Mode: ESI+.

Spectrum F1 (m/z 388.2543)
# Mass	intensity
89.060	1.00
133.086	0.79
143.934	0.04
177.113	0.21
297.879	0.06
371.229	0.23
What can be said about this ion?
[M+NH4]+ of C16H34O9: Octaethylene glycol, OCCOCCOCCOCCOCCOCCOCCOCCO, or an isomer much like it. tR 9.9 min.
Ranked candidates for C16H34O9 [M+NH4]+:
Octaethylene glycol, OCCOCCOCCOCCOCCOCCOCCOCCO, p=45%
not listed, p=55%
Peak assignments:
89.060 C4H9O2+
133.086 C6H13O3+
177.113 C8H17O4+
371.229 C16H35O9+

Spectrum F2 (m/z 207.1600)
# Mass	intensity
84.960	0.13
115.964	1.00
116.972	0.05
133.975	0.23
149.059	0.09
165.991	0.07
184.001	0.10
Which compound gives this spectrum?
Unassigned. tR 10.1 min.

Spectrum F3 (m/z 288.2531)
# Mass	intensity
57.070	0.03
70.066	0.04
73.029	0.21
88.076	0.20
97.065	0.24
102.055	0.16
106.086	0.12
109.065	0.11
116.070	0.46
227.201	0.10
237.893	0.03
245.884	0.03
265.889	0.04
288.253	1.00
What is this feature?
Likely formula C16H33NO3 ([M+H]+, ion C16H34NO3+). tR 10.3 min.
Peak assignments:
57.070 C4H9+
70.066 C4H8N+
73.029 C3H5O2+
88.076 C4H10NO+
97.065 C6H9O+
102.055 C4H8NO2+
106.086 C4H12NO2+
109.065 C7H9O+
116.070 C5H10NO2+
227.201 C14H27O2+
288.253 precursor

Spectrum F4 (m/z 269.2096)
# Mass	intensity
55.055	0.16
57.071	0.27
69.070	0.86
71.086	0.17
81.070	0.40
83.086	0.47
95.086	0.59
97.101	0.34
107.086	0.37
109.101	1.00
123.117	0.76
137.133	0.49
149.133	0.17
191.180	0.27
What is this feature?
Ion formula C16H29O3+; adduct and structure open. tR 10.6 min.
Peak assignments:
55.055 C4H7+
57.071 C4H9+
69.070 C5H9+
71.086 C5H11+
81.070 C6H9+
83.086 C6H11+
95.086 C7H11+
97.101 C7H13+
107.086 C8H11+
109.101 C8H13+
123.117 C9H15+
137.133 C10H17+
149.133 C11H17+
191.180 C14H23+

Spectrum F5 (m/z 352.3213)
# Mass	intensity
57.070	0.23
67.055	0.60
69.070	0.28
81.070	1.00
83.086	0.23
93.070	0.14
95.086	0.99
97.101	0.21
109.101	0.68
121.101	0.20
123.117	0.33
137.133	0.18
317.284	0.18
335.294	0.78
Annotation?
Likely formula C22H38O2 ([M+NH4]+, ion C22H42NO2+). Class: Fatty Acyls. tR 10.7 min.
Peak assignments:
57.070 C4H9+
67.055 C5H7+
69.070 C5H9+
81.070 C6H9+
83.086 C6H11+
93.070 C7H9+
95.086 C7H11+
97.101 C7H13+
109.101 C8H13+
121.101 C9H13+
123.117 C9H15+
137.133 C10H17+
317.284 C22H37O+
335.294 C22H39O2+

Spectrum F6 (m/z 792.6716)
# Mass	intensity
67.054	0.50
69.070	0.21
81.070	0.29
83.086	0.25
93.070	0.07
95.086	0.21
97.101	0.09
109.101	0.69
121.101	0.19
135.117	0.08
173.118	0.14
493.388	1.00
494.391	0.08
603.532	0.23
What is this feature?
Best ion formula, uncertain: C48H90NO7+. tR 10.7 min.
Peak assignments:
67.054 C5H7+
69.070 C5H9+
81.070 C6H9+
83.086 C6H11+
93.070 C7H9+
95.086 C7H11+
97.101 C7H13+
109.101 C8H13+
121.101 C9H13+
135.117 C10H15+
173.118 C9H17O3+
493.388 C30H53O5+
603.532 C39H71O4+

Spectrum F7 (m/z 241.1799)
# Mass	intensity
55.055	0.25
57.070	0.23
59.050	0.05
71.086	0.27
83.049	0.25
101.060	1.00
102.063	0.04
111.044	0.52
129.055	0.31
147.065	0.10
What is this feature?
Ion formula C14H25O3+; adduct and structure open. tR 10.9 min.
Peak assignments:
55.055 C4H7+
57.070 C4H9+
59.050 C3H7O+
71.086 C5H11+
83.049 C5H7O+
101.060 C5H9O2+
111.044 C6H7O2+
129.055 C6H9O3+

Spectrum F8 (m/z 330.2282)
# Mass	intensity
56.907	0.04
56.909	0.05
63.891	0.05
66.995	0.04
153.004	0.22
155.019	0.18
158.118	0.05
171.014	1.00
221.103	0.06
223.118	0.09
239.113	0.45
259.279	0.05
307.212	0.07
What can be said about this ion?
Unassigned. tR 12.2 min.

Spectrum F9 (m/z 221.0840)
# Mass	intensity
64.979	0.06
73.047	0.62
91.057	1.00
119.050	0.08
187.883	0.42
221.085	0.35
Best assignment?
Not annotated. tR 12.4 min.

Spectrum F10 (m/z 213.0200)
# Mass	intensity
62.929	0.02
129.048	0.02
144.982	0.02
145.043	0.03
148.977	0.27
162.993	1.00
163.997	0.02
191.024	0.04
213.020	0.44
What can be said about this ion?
Unassigned. tR 13.8 min.

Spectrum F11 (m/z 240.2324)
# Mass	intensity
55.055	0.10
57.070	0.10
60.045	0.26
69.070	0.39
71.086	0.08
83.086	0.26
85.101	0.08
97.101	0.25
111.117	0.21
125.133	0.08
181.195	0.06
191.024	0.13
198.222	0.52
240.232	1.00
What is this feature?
Ion formula C15H30NO+; adduct and structure open. tR 13.8 min.
Peak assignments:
55.055 C4H7+
57.070 C4H9+
60.045 C2H6NO+
69.070 C5H9+
71.086 C5H11+
83.086 C6H11+
85.101 C6H13+
97.101 C7H13+
111.117 C8H15+
125.133 C9H17+
181.195 C13H25+
198.222 C13H28N+
240.232 precursor

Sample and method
MS platform: Q Exactive
Study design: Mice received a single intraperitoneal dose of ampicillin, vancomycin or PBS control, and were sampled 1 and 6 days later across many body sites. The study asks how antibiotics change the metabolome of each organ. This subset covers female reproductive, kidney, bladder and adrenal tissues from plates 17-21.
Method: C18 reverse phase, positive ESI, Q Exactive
Run type: blank
Project: ABX 3D Mouse Plates 17-21
